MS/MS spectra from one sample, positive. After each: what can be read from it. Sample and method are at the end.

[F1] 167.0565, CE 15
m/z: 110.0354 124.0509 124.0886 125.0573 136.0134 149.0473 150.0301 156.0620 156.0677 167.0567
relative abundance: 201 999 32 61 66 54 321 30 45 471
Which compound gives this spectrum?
C6H7N4O2+; most likely C6H6N4O2 as [M+H]+. No structure assigned. Likely class: Imidazopyrimidines. (p = 0.96). Observed at 1.6 min.
Annotated peaks: 167.0567: C6H7N4O2+ precursor | 150.0301: C6H4N3O2+ (NH3 lost) | 149.0473: C6H5N4O+ (H2O lost) | 124.0509: C5H6N3O+ (HNCO lost) | 110.0354: C4H4N3O+ (C2H3NO lost)
Chance of each structure for C6H6N4O2 [M+H]+: 7-methylxanthine, Cn1cnc2nc(O)nc(O)c21 0.47 | 3-Methylxanthine, Cn1c(=O)[nH]c(=O)c2[nH]cnc21 0.07 | 9-Methylxanthine, Cn1cnc2c(=O)[nH]c(=O)[nH]c21 0.04 | not listed 0.42

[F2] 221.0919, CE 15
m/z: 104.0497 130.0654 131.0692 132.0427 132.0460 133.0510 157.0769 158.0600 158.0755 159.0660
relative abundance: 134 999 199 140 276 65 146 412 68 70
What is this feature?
C11H13N2O3+; most likely C11H12N2O3 as [M+H]+. No structure assigned. Likely class: Indoles and derivatives. (p = 0.91). Observed at 1.7 min.
Annotated peaks: 158.0600: C10H8NO+ (CH5NO2 lost) | 157.0769: C10H9N2+ (CH2O2 + H2O lost) | 130.0654: C9H8N+ (C2H5NO3 lost) | 104.0497: C7H6N+
Chance of each structure for C11H12N2O3 [M+H]+: Oxindolylalanine, NC(CC1C(=O)Nc2ccccc21)C(=O)O 0.40 | 2-amino-3-(3-hydroxyindol-3-yl)propanoic acid, NC(CC1(O)C=Nc2ccccc21)C(=O)O 0.04 | not listed 0.56

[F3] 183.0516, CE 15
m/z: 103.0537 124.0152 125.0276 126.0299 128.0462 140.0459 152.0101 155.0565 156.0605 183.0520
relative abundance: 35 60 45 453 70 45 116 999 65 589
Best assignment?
C6H7N4O3+; most likely C6H6N4O3 as [M+H]+. No structure assigned. Likely class: Imidazopyrimidines. (p = 0.96). Observed at 1.7 min.
Annotated peaks: 183.0520: C6H7N4O3+ precursor | 155.0565: C5H7N4O2+ (CO lost) | 140.0459: C5H6N3O2+ (HNCO lost) | 128.0462: C4H6N3O2+ (C2HNO lost) | 126.0299: C4H4N3O2+ (C2H3NO lost) | 124.0152: C4H2N3O2+ (C2H5NO lost)
Chance of each structure for C6H6N4O3 [M+H]+: 1-methyluric acid, Cn1c(=O)[nH]c2[nH]c(=O)[nH]c2c1=O 0.36 | 3-methyl-4,9-dihydropurine-2,6,8-trione, CN1C(=O)NC(=O)C2=NC(=O)NC21 0.28 | CN1C(=O)NC(=N)C(=NC=O)C1=O 0.17 | 2-methoxy-7,9-dihydro-1H-purine-6,8-dione, COc1nc2[nH]c(=O)[nH]c2c(=O)[nH]1 0.08 | not listed 0.11

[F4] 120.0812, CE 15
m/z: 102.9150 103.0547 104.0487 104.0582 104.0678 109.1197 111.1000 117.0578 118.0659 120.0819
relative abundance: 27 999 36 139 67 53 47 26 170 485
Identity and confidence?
Ion formula C8H10N+; adduct and structure open. (p = 1.00). Observed at 1.8 min.
Annotated peaks: 120.0819: C8H10N+ precursor | 103.0547: C8H7+ (NH3 lost)

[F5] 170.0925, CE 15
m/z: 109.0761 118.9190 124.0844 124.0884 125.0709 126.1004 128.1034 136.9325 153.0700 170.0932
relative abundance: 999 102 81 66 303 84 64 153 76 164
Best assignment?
C7H12N3O2+; most likely C7H11N3O2 as [M+H]+. No structure assigned. Likely class: Carboxylic acids and derivatives. (p = 0.97). Observed at 0.7 min.
Annotated peaks: 170.0932: C7H12N3O2+ precursor | 125.0709: C6H9N2O+ (CH3NO lost) | 124.0884: C6H10N3+ (CH2O2 lost) | 109.0761: C6H9N2+ (CH3NO2 lost)
Chance of each structure for C7H11N3O2 [M+H]+: 1-Methyl-L-histidine, Cn1cnc(CC(N)C(=O)O)c1 0.25 | 3-methylhistidine, Cn1cncc1CC(N)C(=O)O 0.11 | not listed 0.64

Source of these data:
Acquired on: Waters SYNAPT G2-S
